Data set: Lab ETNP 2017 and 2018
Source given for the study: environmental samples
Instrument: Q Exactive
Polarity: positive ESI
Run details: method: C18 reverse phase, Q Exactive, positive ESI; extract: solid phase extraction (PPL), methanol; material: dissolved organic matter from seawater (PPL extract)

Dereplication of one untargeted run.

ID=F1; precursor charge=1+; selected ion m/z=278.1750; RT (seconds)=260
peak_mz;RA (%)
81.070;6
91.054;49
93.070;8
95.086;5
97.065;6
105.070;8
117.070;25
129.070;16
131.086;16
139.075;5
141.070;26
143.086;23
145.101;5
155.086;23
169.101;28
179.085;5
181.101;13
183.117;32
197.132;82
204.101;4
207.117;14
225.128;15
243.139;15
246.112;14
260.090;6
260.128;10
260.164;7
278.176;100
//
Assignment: Peaks explained: 197.132 C15H17+, 183.117 C14H15+, 169.101 C13H13+, 91.054 C7H7+. Ion C16H24NO3+, likely [M+NH4]+ of C16H20O3; structure open. Confidence 0.93.

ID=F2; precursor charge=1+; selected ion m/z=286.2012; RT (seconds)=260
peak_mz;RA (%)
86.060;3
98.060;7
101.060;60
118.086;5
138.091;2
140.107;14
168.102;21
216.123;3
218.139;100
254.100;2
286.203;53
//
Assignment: Peaks explained: 218.139 C10H20NO4+, 168.102 C9H14NO2+, 140.107 C8H14NO+, 118.086 C5H12NO2+, 101.060 C5H9O2+, 98.060 C5H8NO+. Ion formula C15H28NO4+; adduct and structure open. Confidence 0.96.

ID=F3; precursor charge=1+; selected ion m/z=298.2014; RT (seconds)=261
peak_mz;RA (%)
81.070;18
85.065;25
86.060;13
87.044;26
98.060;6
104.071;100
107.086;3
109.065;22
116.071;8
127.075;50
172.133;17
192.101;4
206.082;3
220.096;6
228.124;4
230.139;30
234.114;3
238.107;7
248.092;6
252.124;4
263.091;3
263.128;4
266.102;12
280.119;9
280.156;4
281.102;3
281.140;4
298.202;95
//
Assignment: Fragment formulas: 127.075 C7H11O2+, 104.071 C4H10NO2+. Ion formula C16H28NO4+; adduct and structure open. Confidence 0.99.

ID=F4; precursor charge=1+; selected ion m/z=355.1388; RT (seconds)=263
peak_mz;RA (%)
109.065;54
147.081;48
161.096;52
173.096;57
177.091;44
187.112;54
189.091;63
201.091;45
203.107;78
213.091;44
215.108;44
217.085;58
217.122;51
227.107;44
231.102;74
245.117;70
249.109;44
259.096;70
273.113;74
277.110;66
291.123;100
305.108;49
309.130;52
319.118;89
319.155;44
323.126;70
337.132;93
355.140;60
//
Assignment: Main product ions: 319.118 C17H19O6+, 291.123 C16H19O5+. Ion C17H23O8+, likely [M+H]+ of C17H22O8; structure open. Confidence 0.91.

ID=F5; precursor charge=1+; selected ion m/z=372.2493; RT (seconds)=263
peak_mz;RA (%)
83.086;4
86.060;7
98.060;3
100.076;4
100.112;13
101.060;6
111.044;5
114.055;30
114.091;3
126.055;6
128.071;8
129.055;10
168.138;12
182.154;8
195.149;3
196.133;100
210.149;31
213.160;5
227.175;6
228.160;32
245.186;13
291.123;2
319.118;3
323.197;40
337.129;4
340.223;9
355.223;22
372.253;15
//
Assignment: Assigned ions: 323.197 C17H27N2O4+, 228.160 C12H22NO3+, 210.149 C12H20NO2+, 196.133 C11H18NO2+. Ion C18H34N3O5+, likely [M+H]+ of C18H33N3O5; structure open. Confidence 0.92.
